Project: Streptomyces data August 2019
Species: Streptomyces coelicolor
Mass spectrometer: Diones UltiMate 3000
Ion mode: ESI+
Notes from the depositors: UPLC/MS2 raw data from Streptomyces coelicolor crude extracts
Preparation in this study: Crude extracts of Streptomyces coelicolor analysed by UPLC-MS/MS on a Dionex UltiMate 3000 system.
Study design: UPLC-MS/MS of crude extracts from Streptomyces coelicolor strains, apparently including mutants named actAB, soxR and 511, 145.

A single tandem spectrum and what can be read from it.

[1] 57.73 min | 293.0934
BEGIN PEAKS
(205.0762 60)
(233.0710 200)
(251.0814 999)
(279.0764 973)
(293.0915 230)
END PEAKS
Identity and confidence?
Unassigned.
